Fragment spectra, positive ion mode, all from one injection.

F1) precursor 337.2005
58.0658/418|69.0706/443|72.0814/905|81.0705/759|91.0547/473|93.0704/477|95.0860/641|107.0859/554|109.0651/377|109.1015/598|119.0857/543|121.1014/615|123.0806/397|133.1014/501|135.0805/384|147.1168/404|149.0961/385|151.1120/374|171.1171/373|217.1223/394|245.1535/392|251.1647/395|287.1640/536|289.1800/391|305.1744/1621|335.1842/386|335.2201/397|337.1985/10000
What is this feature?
Likely formula C17H30O5 ([M+Na]+, ion C17H30NaO5+). Another ion of the same compound would help confirm this. tR 595 s.
Assigned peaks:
- 69.0706: C5H9+
- 81.0705: C6H9+
- 91.0547: C7H7+
- 93.0704: C7H9+
- 95.0860: C7H11+
- 107.0859: C8H11+
- 109.0651: C7H9O+
- 109.1015: C8H13+
- 119.0857: C9H11+
- 121.1014: C9H13+
- 123.0806: C8H11O+
- 133.1014: C10H13+
- 135.0805: C9H11O+
- 147.1168: C11H15+ (C6H15NaO5 lost)
- 149.0961: C10H13O+ (C7H17NaO4 lost)
- 151.1120: C10H15O+ (C7H15NaO4 lost)
- 171.1171: C13H15+ (C4H15NaO5 lost)
- 217.1223: C14H17O2+ (C3H13NaO3 lost)
- 245.1535: C16H21O2+ (CH9NaO3 lost)
- 251.1647: C15H23O3+ (C2H7NaO2 lost)
- 305.1744: C16H26NaO4+ (CH4O lost)
- 337.1985: C17H30NaO5+ precursor

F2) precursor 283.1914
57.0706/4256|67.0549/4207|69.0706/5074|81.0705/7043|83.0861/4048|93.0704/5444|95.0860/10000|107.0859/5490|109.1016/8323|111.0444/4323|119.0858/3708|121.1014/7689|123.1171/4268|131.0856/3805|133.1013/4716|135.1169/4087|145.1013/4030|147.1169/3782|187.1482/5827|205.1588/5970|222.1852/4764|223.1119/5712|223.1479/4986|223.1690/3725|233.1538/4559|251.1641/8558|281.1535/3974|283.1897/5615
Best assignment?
Ion formula C16H27O4+; adduct and structure open. tR 595 s.
Assigned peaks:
- 57.0706: C4H9+
- 67.0549: C5H7+
- 69.0706: C5H9+
- 81.0705: C6H9+
- 83.0861: C6H11+
- 93.0704: C7H9+ (C9H18O4 lost)
- 95.0860: C7H11+ (C9H16O4 lost)
- 107.0859: C8H11+ (C8H16O4 lost)
- 109.1016: C8H13+ (C8H14O4 lost)
- 111.0444: C6H7O2+ (C10H20O2 lost)
- 119.0858: C9H11+ (C7H16O4 lost)
- 121.1014: C9H13+ (C7H14O4 lost)
- 123.1171: C9H15+ (C7H12O4 lost)
- 131.0856: C10H11+ (C6H16O4 lost)
- 133.1013: C10H13+ (C6H14O4 lost)
- 135.1169: C10H15+ (C6H12O4 lost)
- 145.1013: C11H13+ (C5H14O4 lost)
- 147.1169: C11H15+ (C5H12O4 lost)
- 187.1482: C14H19+ (C2H8O4 lost)
- 205.1588: C14H21O+ (C2H6O3 lost)
- 223.1690: C14H23O2+ (C2H4O2 lost)
- 233.1538: C15H21O2+ (CH6O2 lost)
- 251.1641: C15H23O3+ (CH4O lost)
- 283.1897: C16H27O4+ precursor

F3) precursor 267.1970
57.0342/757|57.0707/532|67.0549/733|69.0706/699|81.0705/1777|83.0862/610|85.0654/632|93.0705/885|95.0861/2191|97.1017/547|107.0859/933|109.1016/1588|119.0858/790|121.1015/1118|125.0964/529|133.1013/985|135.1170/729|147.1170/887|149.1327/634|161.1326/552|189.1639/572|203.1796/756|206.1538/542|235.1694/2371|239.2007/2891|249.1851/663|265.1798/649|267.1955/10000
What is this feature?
Ion formula C16H27O3+; adduct and structure open. tR 597 s.
Assigned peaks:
- 57.0342: C3H5O+
- 57.0707: C4H9+
- 67.0549: C5H7+
- 69.0706: C5H9+ (C11H18O3 lost)
- 81.0705: C6H9+ (C10H18O3 lost)
- 83.0862: C6H11+ (C10H16O3 lost)
- 85.0654: C5H9O+ (C11H18O2 lost)
- 93.0705: C7H9+ (C9H18O3 lost)
- 95.0861: C7H11+ (C9H16O3 lost)
- 97.1017: C7H13+ (C9H14O3 lost)
- 107.0859: C8H11+ (C8H16O3 lost)
- 109.1016: C8H13+ (C8H14O3 lost)
- 119.0858: C9H11+ (C7H16O3 lost)
- 121.1015: C9H13+ (C7H14O3 lost)
- 125.0964: C8H13O+ (C8H14O2 lost)
- 133.1013: C10H13+ (C6H14O3 lost)
- 135.1170: C10H15+ (C6H12O3 lost)
- 147.1170: C11H15+ (C5H12O3 lost)
- 149.1327: C11H17+ (C5H10O3 lost)
- 161.1326: C12H17+ (C4H10O3 lost)
- 189.1639: C14H21+ (C2H6O3 lost)
- 203.1796: C15H23+ (CH2O2 + H2O lost)
- 235.1694: C15H23O2+ (CH4O lost)
- 239.2007: C15H27O2+ (CO lost)
- 249.1851: C16H25O2+ (H2O lost)
- 267.1955: C16H27O3+ precursor

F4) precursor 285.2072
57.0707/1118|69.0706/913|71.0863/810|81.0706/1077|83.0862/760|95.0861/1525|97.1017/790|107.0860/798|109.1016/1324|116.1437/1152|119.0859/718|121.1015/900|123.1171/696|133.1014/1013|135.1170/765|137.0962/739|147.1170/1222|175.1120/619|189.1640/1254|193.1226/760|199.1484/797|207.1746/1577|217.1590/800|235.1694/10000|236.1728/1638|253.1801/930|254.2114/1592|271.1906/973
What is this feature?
Likely formula C16H28O4 ([M+H]+, ion C16H29O4+). tR 597 s.
Assigned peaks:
- 57.0707: C4H9+
- 69.0706: C5H9+
- 71.0863: C5H11+
- 81.0706: C6H9+
- 83.0862: C6H11+
- 95.0861: C7H11+ (C9H18O4 lost)
- 97.1017: C7H13+ (C9H16O4 lost)
- 107.0860: C8H11+ (C8H18O4 lost)
- 109.1016: C8H13+ (C8H16O4 lost)
- 119.0859: C9H11+ (C7H18O4 lost)
- 121.1015: C9H13+ (C7H16O4 lost)
- 123.1171: C9H15+ (C7H14O4 lost)
- 133.1014: C10H13+ (C6H16O4 lost)
- 135.1170: C10H15+ (C6H14O4 lost)
- 137.0962: C9H13O+ (C7H16O3 lost)
- 147.1170: C11H15+ (C5H14O4 lost)
- 189.1640: C14H21+ (C2H8O4 lost)
- 199.1484: C15H19+ (CH10O4 lost)
- 207.1746: C14H23O+ (C2H6O3 lost)
- 217.1590: C15H21O+ (CH8O3 lost)
- 235.1694: C15H23O2+ (CH6O2 lost)
- 253.1801: C15H25O3+ (CH4O lost)
- 271.1906: C15H27O4+ (CH2 lost)

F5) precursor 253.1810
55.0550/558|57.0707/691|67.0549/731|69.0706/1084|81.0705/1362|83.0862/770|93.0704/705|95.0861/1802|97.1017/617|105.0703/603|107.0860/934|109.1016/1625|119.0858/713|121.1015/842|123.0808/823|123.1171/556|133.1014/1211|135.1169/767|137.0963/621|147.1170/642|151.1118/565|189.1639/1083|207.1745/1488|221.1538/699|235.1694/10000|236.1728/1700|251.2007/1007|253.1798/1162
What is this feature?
Ion formula C15H25O3+; adduct and structure open. tR 598 s.
Assigned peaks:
- 55.0550: C4H7+ (C11H18O3 lost)
- 57.0707: C4H9+ (C11H16O3 lost)
- 67.0549: C5H7+ (C10H18O3 lost)
- 69.0706: C5H9+ (C10H16O3 lost)
- 81.0705: C6H9+ (C9H16O3 lost)
- 83.0862: C6H11+ (C9H14O3 lost)
- 93.0704: C7H9+ (C8H16O3 lost)
- 95.0861: C7H11+ (C8H14O3 lost)
- 97.1017: C7H13+ (C8H12O3 lost)
- 105.0703: C8H9+ (C7H16O3 lost)
- 107.0860: C8H11+ (C7H14O3 lost)
- 109.1016: C8H13+ (C7H12O3 lost)
- 119.0858: C9H11+ (C6H14O3 lost)
- 121.1015: C9H13+ (C6H12O3 lost)
- 123.0808: C8H11O+ (C7H14O2 lost)
- 123.1171: C9H15+ (C6H10O3 lost)
- 133.1014: C10H13+ (C5H12O3 lost)
- 135.1169: C10H15+ (C5H10O3 lost)
- 137.0963: C9H13O+ (C6H12O2 lost)
- 147.1170: C11H15+ (C4H10O3 lost)
- 151.1118: C10H15O+ (C5H10O2 lost)
- 189.1639: C14H21+ (CH2O2 + H2O lost)
- 207.1745: C14H23O+ (CH2O2 lost)
- 221.1538: C14H21O2+ (CH4O lost)
- 235.1694: C15H23O2+ (H2O lost)
- 253.1798: C15H25O3+ precursor

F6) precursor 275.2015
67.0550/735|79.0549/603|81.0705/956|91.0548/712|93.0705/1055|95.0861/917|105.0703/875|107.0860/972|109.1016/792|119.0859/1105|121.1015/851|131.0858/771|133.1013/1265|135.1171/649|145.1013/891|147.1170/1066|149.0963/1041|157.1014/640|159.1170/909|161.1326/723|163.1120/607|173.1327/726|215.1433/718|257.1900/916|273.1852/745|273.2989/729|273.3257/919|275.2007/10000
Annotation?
Ion formula C18H27O2+; adduct and structure open. Likely class: Fatty Acyls. tR 598 s.
Assigned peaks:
- 67.0550: C5H7+
- 79.0549: C6H7+ (C12H20O2 lost)
- 81.0705: C6H9+ (C12H18O2 lost)
- 91.0548: C7H7+ (C11H20O2 lost)
- 93.0705: C7H9+ (C11H18O2 lost)
- 95.0861: C7H11+ (C11H16O2 lost)
- 105.0703: C8H9+ (C10H18O2 lost)
- 107.0860: C8H11+ (C10H16O2 lost)
- 109.1016: C8H13+ (C10H14O2 lost)
- 119.0859: C9H11+ (C9H16O2 lost)
- 121.1015: C9H13+ (C9H14O2 lost)
- 131.0858: C10H11+ (C8H16O2 lost)
- 133.1013: C10H13+ (C8H14O2 lost)
- 135.1171: C10H15+ (C8H12O2 lost)
- 145.1013: C11H13+ (C7H14O2 lost)
- 147.1170: C11H15+ (C7H12O2 lost)
- 149.0963: C10H13O+ (C8H14O lost)
- 157.1014: C12H13+ (C6H14O2 lost)
- 159.1170: C12H15+ (C6H12O2 lost)
- 161.1326: C12H17+ (C6H10O2 lost)
- 163.1120: C11H15O+ (C7H12O lost)
- 173.1327: C13H17+ (C5H10O2 lost)
- 215.1433: C15H19O+ (C3H8O lost)
- 257.1900: C18H25O+ (H2O lost)
- 275.2007: C18H27O2+ precursor

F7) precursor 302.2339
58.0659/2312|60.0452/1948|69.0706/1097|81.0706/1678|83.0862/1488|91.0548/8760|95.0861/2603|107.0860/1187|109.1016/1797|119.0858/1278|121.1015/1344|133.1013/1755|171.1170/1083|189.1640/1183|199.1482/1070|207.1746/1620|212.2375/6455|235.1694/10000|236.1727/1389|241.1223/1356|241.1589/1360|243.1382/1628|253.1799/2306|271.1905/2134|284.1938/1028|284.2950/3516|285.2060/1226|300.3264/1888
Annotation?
Ion formula C16H32NO4+; adduct and structure open. tR 598 s.
Assigned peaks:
- 69.0706: C5H9+
- 81.0706: C6H9+
- 83.0862: C6H11+
- 91.0548: C7H7+
- 95.0861: C7H11+
- 107.0860: C8H11+ (C8H21NO4 lost)
- 109.1016: C8H13+ (C8H19NO4 lost)
- 119.0858: C9H11+ (C7H21NO4 lost)
- 121.1015: C9H13+ (C7H19NO4 lost)
- 133.1013: C10H13+ (C6H19NO4 lost)
- 171.1170: C13H15+ (C3H17NO4 lost)
- 189.1640: C14H21+ (C2H11NO4 lost)
- 199.1482: C15H19+ (CH13NO4 lost)
- 207.1746: C14H23O+ (C2H9NO3 lost)
- 212.2375: C14H30N+ (C2H2O4 lost)
- 235.1694: C15H23O2+ (CH9NO2 lost)
- 253.1799: C15H25O3+ (CH7NO lost)
- 271.1905: C15H27O4+ (CH5N lost)
- 285.2060: C16H29O4+ (NH3 lost)

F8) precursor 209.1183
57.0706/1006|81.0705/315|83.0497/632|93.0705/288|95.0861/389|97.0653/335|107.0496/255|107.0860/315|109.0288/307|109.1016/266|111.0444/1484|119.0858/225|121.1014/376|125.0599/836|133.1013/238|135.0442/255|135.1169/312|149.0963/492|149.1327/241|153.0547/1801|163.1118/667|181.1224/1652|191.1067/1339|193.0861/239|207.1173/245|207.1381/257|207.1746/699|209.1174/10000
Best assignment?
Ion formula C12H17O3+; adduct and structure open. tR 599 s.
Assigned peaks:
- 57.0706: C4H9+ (C8H8O3 lost)
- 81.0705: C6H9+ (C6H8O3 lost)
- 83.0497: C5H7O+ (C7H10O2 lost)
- 93.0705: C7H9+ (C5H8O3 lost)
- 95.0861: C7H11+ (C5H6O3 lost)
- 97.0653: C6H9O+ (C6H8O2 lost)
- 107.0496: C7H7O+ (C5H10O2 lost)
- 107.0860: C8H11+ (C4H6O3 lost)
- 109.0288: C6H5O2+ (C6H12O lost)
- 109.1016: C8H13+ (C4H4O3 lost)
- 111.0444: C6H7O2+ (C6H10O lost)
- 119.0858: C9H11+ (C3H6O3 lost)
- 121.1014: C9H13+ (C3H4O3 lost)
- 125.0599: C7H9O2+ (C5H8O lost)
- 133.1013: C10H13+ (C2H4O3 lost)
- 135.0442: C8H7O2+ (C4H10O lost)
- 135.1169: C10H15+ (C2H2O3 lost)
- 149.0963: C10H13O+ (C2H4O2 lost)
- 153.0547: C8H9O3+ (C4H8 lost)
- 163.1118: C11H15O+ (CH2O2 lost)
- 181.1224: C11H17O2+ (CO lost)
- 191.1067: C12H15O2+ (H2O lost)
- 193.0861: C11H13O3+ (CH4 lost)
- 209.1174: C12H17O3+ precursor

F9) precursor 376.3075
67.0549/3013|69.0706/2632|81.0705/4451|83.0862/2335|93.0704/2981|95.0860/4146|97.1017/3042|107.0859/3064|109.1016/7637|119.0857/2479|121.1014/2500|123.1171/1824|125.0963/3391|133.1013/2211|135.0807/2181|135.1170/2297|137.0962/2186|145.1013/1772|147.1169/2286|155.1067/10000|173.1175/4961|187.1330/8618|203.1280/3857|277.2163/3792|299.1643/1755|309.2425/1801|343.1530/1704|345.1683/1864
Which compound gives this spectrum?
Likely formula C20H38O5 ([M+NH4]+, ion C20H42NO5+). tR 599 s.
Assigned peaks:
- 67.0549: C5H7+
- 69.0706: C5H9+
- 81.0705: C6H9+
- 83.0862: C6H11+
- 93.0704: C7H9+
- 95.0860: C7H11+
- 97.1017: C7H13+
- 107.0859: C8H11+
- 109.1016: C8H13+
- 119.0857: C9H11+
- 121.1014: C9H13+
- 123.1171: C9H15+
- 125.0963: C8H13O+
- 133.1013: C10H13+
- 135.0807: C9H11O+
- 135.1170: C10H15+
- 137.0962: C9H13O+
- 145.1013: C11H13+
- 147.1169: C11H15+
- 155.1067: C9H15O2+
- 173.1175: C9H17O3+
- 187.1330: C10H19O3+ (C10H23NO2 lost)
- 203.1280: C10H19O4+ (C10H23NO lost)
- 277.2163: C18H29O2+ (C2H13NO3 lost)
- 309.2425: C19H33O3+ (CH9NO2 lost)

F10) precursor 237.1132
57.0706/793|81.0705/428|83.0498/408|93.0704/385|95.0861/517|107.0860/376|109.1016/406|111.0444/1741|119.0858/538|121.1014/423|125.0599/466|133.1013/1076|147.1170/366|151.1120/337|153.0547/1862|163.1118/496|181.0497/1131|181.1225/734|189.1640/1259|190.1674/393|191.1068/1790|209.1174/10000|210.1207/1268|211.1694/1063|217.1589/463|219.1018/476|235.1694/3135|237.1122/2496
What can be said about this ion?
Ion formula C13H17O4+; adduct and structure open. tR 600 s.
Chance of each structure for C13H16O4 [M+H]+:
- 0.11 CC1(C)CC(=O)C2=C(C1)OC1OC(=O)CC21C
- 0.06 CC1(C)CC(=O)C2=C(C1)OC1(CCC(=O)O1)C2
- 0.83 other
Assigned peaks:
- 57.0706: C4H9+ (C9H8O4 lost)
- 81.0705: C6H9+ (C7H8O4 lost)
- 83.0498: C5H7O+ (C8H10O3 lost)
- 95.0861: C7H11+ (C6H6O4 lost)
- 109.1016: C8H13+ (C5H4O4 lost)
- 111.0444: C6H7O2+ (C7H10O2 lost)
- 119.0858: C9H11+ (C4H6O4 lost)
- 121.1014: C9H13+ (C4H4O4 lost)
- 125.0599: C7H9O2+ (C6H8O2 lost)
- 133.1013: C10H13+ (C3H4O4 lost)
- 153.0547: C8H9O3+ (C5H8O lost)
- 163.1118: C11H15O+ (C2H2O3 lost)
- 181.0497: C9H9O4+ (C4H8 lost)
- 181.1225: C11H17O2+ (C2O2 lost)
- 191.1068: C12H15O2+ (CH2O2 lost)
- 209.1174: C12H17O3+ (CO lost)
- 219.1018: C13H15O3+ (H2O lost)
- 237.1122: C13H17O4+ precursor

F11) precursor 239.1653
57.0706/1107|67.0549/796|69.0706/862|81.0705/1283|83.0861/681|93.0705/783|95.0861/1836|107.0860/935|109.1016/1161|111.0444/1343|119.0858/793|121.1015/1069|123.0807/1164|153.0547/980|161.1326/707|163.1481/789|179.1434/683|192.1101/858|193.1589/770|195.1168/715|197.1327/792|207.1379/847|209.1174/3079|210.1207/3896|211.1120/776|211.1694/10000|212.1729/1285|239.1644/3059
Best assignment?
Likely formula C14H22O3 ([M+H]+, ion C14H23O3+). tR 600 s.
Assigned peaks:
- 57.0706: C4H9+ (C10H14O3 lost)
- 67.0549: C5H7+ (C9H16O3 lost)
- 69.0706: C5H9+ (C9H14O3 lost)
- 81.0705: C6H9+ (C8H14O3 lost)
- 83.0861: C6H11+ (C8H12O3 lost)
- 93.0705: C7H9+ (C7H14O3 lost)
- 95.0861: C7H11+ (C7H12O3 lost)
- 107.0860: C8H11+ (C6H12O3 lost)
- 109.1016: C8H13+ (C6H10O3 lost)
- 111.0444: C6H7O2+ (C8H16O lost)
- 119.0858: C9H11+ (C5H12O3 lost)
- 121.1015: C9H13+ (C5H10O3 lost)
- 123.0807: C8H11O+ (C6H12O2 lost)
- 153.0547: C8H9O3+ (C6H14 lost)
- 161.1326: C12H17+ (C2H6O3 lost)
- 163.1481: C12H19+ (C2H4O3 lost)
- 179.1434: C12H19O+ (C2H4O2 lost)
- 193.1589: C13H21O+ (CH2O2 lost)
- 207.1379: C13H19O2+ (CH4O lost)
- 209.1174: C12H17O3+ (C2H6 lost)
- 211.1694: C13H23O2+ (CO lost)
- 239.1644: C14H23O3+ precursor

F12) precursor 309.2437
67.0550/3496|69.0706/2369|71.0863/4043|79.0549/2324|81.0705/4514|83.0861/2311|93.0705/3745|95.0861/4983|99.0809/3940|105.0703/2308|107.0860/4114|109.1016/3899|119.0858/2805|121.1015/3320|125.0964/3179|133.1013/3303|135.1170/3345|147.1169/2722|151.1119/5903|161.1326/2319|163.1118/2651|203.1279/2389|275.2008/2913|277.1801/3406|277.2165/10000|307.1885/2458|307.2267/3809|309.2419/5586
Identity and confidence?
Ion formula C19H33O3+; adduct and structure open. tR 600 s.
Assigned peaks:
- 67.0550: C5H7+
- 69.0706: C5H9+
- 71.0863: C5H11+
- 79.0549: C6H7+
- 81.0705: C6H9+
- 83.0861: C6H11+
- 93.0705: C7H9+
- 95.0861: C7H11+
- 99.0809: C6H11O+
- 105.0703: C8H9+
- 107.0860: C8H11+
- 109.1016: C8H13+
- 119.0858: C9H11+ (C10H22O3 lost)
- 121.1015: C9H13+ (C10H20O3 lost)
- 125.0964: C8H13O+ (C11H20O2 lost)
- 133.1013: C10H13+ (C9H20O3 lost)
- 135.1170: C10H15+ (C9H18O3 lost)
- 147.1169: C11H15+ (C8H18O3 lost)
- 151.1119: C10H15O+ (C9H18O2 lost)
- 161.1326: C12H17+ (C7H16O3 lost)
- 163.1118: C11H15O+ (C8H18O2 lost)
- 275.2008: C18H27O2+ (CH6O lost)
- 277.2165: C18H29O2+ (CH4O lost)
- 309.2419: C19H33O3+ precursor

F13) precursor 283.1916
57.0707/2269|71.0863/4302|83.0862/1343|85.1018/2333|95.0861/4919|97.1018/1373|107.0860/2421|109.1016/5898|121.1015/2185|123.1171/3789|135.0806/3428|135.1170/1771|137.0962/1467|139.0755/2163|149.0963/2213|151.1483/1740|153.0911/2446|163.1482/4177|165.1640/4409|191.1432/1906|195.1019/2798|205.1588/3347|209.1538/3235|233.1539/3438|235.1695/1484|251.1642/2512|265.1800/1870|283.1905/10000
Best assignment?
Ion formula C16H27O4+; adduct and structure open. tR 601 s.
Assigned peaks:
- 57.0707: C4H9+
- 71.0863: C5H11+
- 83.0862: C6H11+
- 85.1018: C6H13+ (C10H14O4 lost)
- 95.0861: C7H11+ (C9H16O4 lost)
- 97.1018: C7H13+ (C9H14O4 lost)
- 107.0860: C8H11+ (C8H16O4 lost)
- 109.1016: C8H13+ (C8H14O4 lost)
- 121.1015: C9H13+ (C7H14O4 lost)
- 123.1171: C9H15+ (C7H12O4 lost)
- 135.0806: C9H11O+ (C7H16O3 lost)
- 135.1170: C10H15+ (C6H12O4 lost)
- 137.0962: C9H13O+ (C7H14O3 lost)
- 139.0755: C8H11O2+ (C8H16O2 lost)
- 149.0963: C10H13O+ (C6H14O3 lost)
- 151.1483: C11H19+ (C5H8O4 lost)
- 153.0911: C9H13O2+ (C7H14O2 lost)
- 163.1482: C12H19+ (C4H8O4 lost)
- 165.1640: C12H21+ (C4H6O4 lost)
- 191.1432: C13H19O+ (C3H8O3 lost)
- 195.1019: C11H15O3+ (C5H12O lost)
- 205.1588: C14H21O+ (C2H6O3 lost)
- 209.1538: C13H21O2+ (C3H6O2 lost)
- 233.1539: C15H21O2+ (CH6O2 lost)
- 235.1695: C15H23O2+ (CH4O2 lost)
- 251.1642: C15H23O3+ (CH4O lost)
- 265.1800: C16H25O3+ (H2O lost)
- 283.1905: C16H27O4+ precursor

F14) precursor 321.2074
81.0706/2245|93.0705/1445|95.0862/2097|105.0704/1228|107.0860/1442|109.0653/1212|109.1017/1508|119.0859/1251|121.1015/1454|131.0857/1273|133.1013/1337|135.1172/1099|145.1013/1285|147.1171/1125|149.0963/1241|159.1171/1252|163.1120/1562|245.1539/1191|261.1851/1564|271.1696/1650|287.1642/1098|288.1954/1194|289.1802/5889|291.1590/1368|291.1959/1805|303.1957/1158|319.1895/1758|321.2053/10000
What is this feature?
Ion formula C19H29O4+; adduct and structure open. tR 601 s.
Assigned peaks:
- 81.0706: C6H9+
- 93.0705: C7H9+
- 95.0862: C7H11+
- 105.0704: C8H9+
- 107.0860: C8H11+
- 109.0653: C7H9O+
- 109.1017: C8H13+
- 119.0859: C9H11+
- 121.1015: C9H13+
- 131.0857: C10H11+ (C9H18O4 lost)
- 133.1013: C10H13+ (C9H16O4 lost)
- 135.1172: C10H15+ (C9H14O4 lost)
- 145.1013: C11H13+ (C8H16O4 lost)
- 147.1171: C11H15+ (C8H14O4 lost)
- 149.0963: C10H13O+ (C9H16O3 lost)
- 159.1171: C12H15+ (C7H14O4 lost)
- 163.1120: C11H15O+ (C8H14O3 lost)
- 245.1539: C16H21O2+ (C3H8O2 lost)
- 261.1851: C17H25O2+ (C2H4O2 lost)
- 271.1696: C18H23O2+ (CH6O2 lost)
- 287.1642: C18H23O3+ (CH6O lost)
- 289.1802: C18H25O3+ (CH4O lost)
- 291.1590: C17H23O4+ (C2H6 lost)
- 291.1959: C18H27O3+ (CH2O lost)
- 303.1957: C19H27O3+ (H2O lost)
- 321.2053: C19H29O4+ precursor

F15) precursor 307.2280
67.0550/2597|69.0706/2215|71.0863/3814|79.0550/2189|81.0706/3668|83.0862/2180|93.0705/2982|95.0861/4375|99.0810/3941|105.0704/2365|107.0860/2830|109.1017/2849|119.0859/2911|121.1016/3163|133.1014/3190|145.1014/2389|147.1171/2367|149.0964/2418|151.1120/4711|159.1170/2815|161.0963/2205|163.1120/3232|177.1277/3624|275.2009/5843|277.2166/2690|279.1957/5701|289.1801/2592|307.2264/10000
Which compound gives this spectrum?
Ion formula C19H31O3+; adduct and structure open. tR 601 s.
Assigned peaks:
- 67.0550: C5H7+
- 69.0706: C5H9+
- 71.0863: C5H11+
- 79.0550: C6H7+
- 81.0706: C6H9+
- 83.0862: C6H11+
- 93.0705: C7H9+
- 95.0861: C7H11+
- 99.0810: C6H11O+
- 105.0704: C8H9+
- 107.0860: C8H11+
- 109.1017: C8H13+ (C11H18O3 lost)
- 119.0859: C9H11+ (C10H20O3 lost)
- 121.1016: C9H13+ (C10H18O3 lost)
- 133.1014: C10H13+ (C9H18O3 lost)
- 145.1014: C11H13+ (C8H18O3 lost)
- 147.1171: C11H15+ (C8H16O3 lost)
- 149.0964: C10H13O+ (C9H18O2 lost)
- 151.1120: C10H15O+ (C9H16O2 lost)
- 159.1170: C12H15+ (C7H16O3 lost)
- 161.0963: C11H13O+ (C8H18O2 lost)
- 163.1120: C11H15O+ (C8H16O2 lost)
- 177.1277: C12H17O+ (C7H14O2 lost)
- 275.2009: C18H27O2+ (CH4O lost)
- 277.2166: C18H29O2+ (CH2O lost)
- 279.1957: C17H27O3+ (C2H4 lost)
- 307.2264: C19H31O3+ precursor

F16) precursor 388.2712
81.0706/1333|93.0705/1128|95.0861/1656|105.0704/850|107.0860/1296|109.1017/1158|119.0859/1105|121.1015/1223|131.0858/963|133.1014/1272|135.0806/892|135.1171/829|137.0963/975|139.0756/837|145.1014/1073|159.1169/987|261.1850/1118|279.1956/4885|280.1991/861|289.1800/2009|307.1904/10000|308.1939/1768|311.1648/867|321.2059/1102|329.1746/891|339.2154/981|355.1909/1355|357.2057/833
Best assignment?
Likely formula C20H34O6 ([M+NH4]+, ion C20H38NO6+). tR 601 s.
Assigned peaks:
- 81.0706: C6H9+
- 93.0705: C7H9+
- 95.0861: C7H11+
- 105.0704: C8H9+
- 107.0860: C8H11+
- 109.1017: C8H13+
- 119.0859: C9H11+
- 121.1015: C9H13+
- 131.0858: C10H11+
- 133.1014: C10H13+
- 135.0806: C9H11O+
- 135.1171: C10H15+
- 137.0963: C9H13O+
- 139.0756: C8H11O2+
- 145.1014: C11H13+
- 159.1169: C12H15+
- 261.1850: C17H25O2+ (C3H13NO4 lost)
- 279.1956: C17H27O3+ (C3H11NO3 lost)
- 289.1800: C18H25O3+ (C2H13NO3 lost)
- 307.1904: C18H27O4+ (C2H11NO2 lost)
- 321.2059: C19H29O4+ (CH9NO2 lost)

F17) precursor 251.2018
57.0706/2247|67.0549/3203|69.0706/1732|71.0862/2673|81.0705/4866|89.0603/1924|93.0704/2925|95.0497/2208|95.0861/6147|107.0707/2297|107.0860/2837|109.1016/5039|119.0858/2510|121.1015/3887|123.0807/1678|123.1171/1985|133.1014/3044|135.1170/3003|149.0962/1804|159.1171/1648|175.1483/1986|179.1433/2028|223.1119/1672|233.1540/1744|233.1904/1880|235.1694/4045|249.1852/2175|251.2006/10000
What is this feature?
Ion formula C16H27O2+; adduct and structure open. tR 602 s.
Assigned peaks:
- 57.0706: C4H9+ (C12H18O2 lost)
- 67.0549: C5H7+ (C11H20O2 lost)
- 69.0706: C5H9+ (C11H18O2 lost)
- 71.0862: C5H11+ (C11H16O2 lost)
- 81.0705: C6H9+ (C10H18O2 lost)
- 93.0704: C7H9+ (C9H18O2 lost)
- 95.0497: C6H7O+ (C10H20O lost)
- 95.0861: C7H11+ (C9H16O2 lost)
- 107.0860: C8H11+ (C8H16O2 lost)
- 109.1016: C8H13+ (C8H14O2 lost)
- 119.0858: C9H11+ (C7H16O2 lost)
- 121.1015: C9H13+ (C7H14O2 lost)
- 123.0807: C8H11O+ (C8H16O lost)
- 123.1171: C9H15+ (C7H12O2 lost)
- 133.1014: C10H13+ (C6H14O2 lost)
- 135.1170: C10H15+ (C6H12O2 lost)
- 149.0962: C10H13O+ (C6H14O lost)
- 175.1483: C13H19+ (C3H8O2 lost)
- 179.1433: C12H19O+ (C4H8O lost)
- 233.1904: C16H25O+ (H2O lost)
- 235.1694: C15H23O2+ (CH4 lost)
- 251.2006: C16H27O2+ precursor

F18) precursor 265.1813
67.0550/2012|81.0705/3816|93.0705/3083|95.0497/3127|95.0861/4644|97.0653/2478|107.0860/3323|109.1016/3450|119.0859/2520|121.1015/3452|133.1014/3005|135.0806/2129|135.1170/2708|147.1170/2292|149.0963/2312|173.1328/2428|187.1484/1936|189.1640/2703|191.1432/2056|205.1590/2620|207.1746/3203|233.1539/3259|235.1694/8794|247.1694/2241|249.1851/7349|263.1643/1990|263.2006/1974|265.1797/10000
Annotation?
Ion formula C16H25O3+; adduct and structure open. tR 602 s.
Assigned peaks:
- 67.0550: C5H7+ (C11H18O3 lost)
- 81.0705: C6H9+ (C10H16O3 lost)
- 93.0705: C7H9+ (C9H16O3 lost)
- 95.0497: C6H7O+ (C10H18O2 lost)
- 95.0861: C7H11+ (C9H14O3 lost)
- 97.0653: C6H9O+ (C10H16O2 lost)
- 107.0860: C8H11+ (C8H14O3 lost)
- 109.1016: C8H13+ (C8H12O3 lost)
- 119.0859: C9H11+ (C7H14O3 lost)
- 121.1015: C9H13+ (C7H12O3 lost)
- 133.1014: C10H13+ (C6H12O3 lost)
- 135.0806: C9H11O+ (C7H14O2 lost)
- 135.1170: C10H15+ (C6H10O3 lost)
- 147.1170: C11H15+ (C5H10O3 lost)
- 149.0963: C10H13O+ (C6H12O2 lost)
- 173.1328: C13H17+ (C3H8O3 lost)
- 187.1484: C14H19+ (C2H6O3 lost)
- 189.1640: C14H21+ (C2H4O3 lost)
- 191.1432: C13H19O+ (C3H6O2 lost)
- 205.1590: C14H21O+ (C2H4O2 lost)
- 207.1746: C14H23O+ (C2H2O2 lost)
- 233.1539: C15H21O2+ (CH4O lost)
- 235.1694: C15H23O2+ (CH2O lost)
- 247.1694: C16H23O2+ (H2O lost)
- 265.1797: C16H25O3+ precursor

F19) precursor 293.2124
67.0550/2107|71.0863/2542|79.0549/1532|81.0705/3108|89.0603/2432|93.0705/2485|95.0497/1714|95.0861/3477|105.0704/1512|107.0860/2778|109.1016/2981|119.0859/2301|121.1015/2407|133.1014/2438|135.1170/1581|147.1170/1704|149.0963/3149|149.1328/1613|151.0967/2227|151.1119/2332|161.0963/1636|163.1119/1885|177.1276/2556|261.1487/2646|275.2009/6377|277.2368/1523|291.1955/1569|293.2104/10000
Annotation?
Ion formula C18H29O3+; adduct and structure open. tR 602 s.
Assigned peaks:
- 67.0550: C5H7+
- 71.0863: C5H11+
- 79.0549: C6H7+
- 81.0705: C6H9+
- 93.0705: C7H9+
- 95.0497: C6H7O+ (C12H22O2 lost)
- 95.0861: C7H11+ (C11H18O3 lost)
- 105.0704: C8H9+ (C10H20O3 lost)
- 107.0860: C8H11+ (C10H18O3 lost)
- 109.1016: C8H13+ (C10H16O3 lost)
- 119.0859: C9H11+ (C9H18O3 lost)
- 121.1015: C9H13+ (C9H16O3 lost)
- 133.1014: C10H13+ (C8H16O3 lost)
- 135.1170: C10H15+ (C8H14O3 lost)
- 147.1170: C11H15+ (C7H14O3 lost)
- 149.0963: C10H13O+ (C8H16O2 lost)
- 149.1328: C11H17+ (C7H12O3 lost)
- 151.1119: C10H15O+ (C8H14O2 lost)
- 161.0963: C11H13O+ (C7H16O2 lost)
- 163.1119: C11H15O+ (C7H14O2 lost)
- 177.1276: C12H17O+ (C6H12O2 lost)
- 275.2009: C18H27O2+ (H2O lost)
- 293.2104: C18H29O3+ precursor

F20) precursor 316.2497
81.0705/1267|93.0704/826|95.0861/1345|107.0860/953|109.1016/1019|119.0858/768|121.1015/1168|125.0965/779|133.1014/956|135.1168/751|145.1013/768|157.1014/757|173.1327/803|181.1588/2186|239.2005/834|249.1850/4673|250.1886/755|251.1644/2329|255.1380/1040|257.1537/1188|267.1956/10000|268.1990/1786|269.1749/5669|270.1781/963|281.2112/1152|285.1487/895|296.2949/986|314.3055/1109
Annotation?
Likely formula C17H30O4 ([M+NH4]+, ion C17H34NO4+). tR 602 s.
Assigned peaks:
- 81.0705: C6H9+
- 93.0704: C7H9+
- 95.0861: C7H11+
- 107.0860: C8H11+
- 109.1016: C8H13+
- 119.0858: C9H11+ (C8H23NO4 lost)
- 121.1015: C9H13+ (C8H21NO4 lost)
- 125.0965: C8H13O+ (C9H21NO3 lost)
- 133.1014: C10H13+ (C7H21NO4 lost)
- 135.1168: C10H15+ (C7H19NO4 lost)
- 145.1013: C11H13+ (C6H21NO4 lost)
- 157.1014: C12H13+ (C5H21NO4 lost)
- 173.1327: C13H17+ (C4H17NO4 lost)
- 181.1588: C12H21O+ (C5H13NO3 lost)
- 239.2005: C15H27O2+ (C2H7NO2 lost)
- 249.1850: C16H25O2+ (CH9NO2 lost)
- 267.1956: C16H27O3+ (CH7NO lost)
- 281.2112: C17H29O3+ (H2O + NH3 lost)

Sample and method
Listed for the study as a whole: Synechococcus, environmental samples
MS platform: Q Exactive HF-X
Preparation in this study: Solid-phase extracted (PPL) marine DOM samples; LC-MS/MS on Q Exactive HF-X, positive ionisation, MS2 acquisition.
Method: positive mode, MS2, Q Exactive HF-X
Dataset: DOM Interlab-LCMS 2021 - lab 18
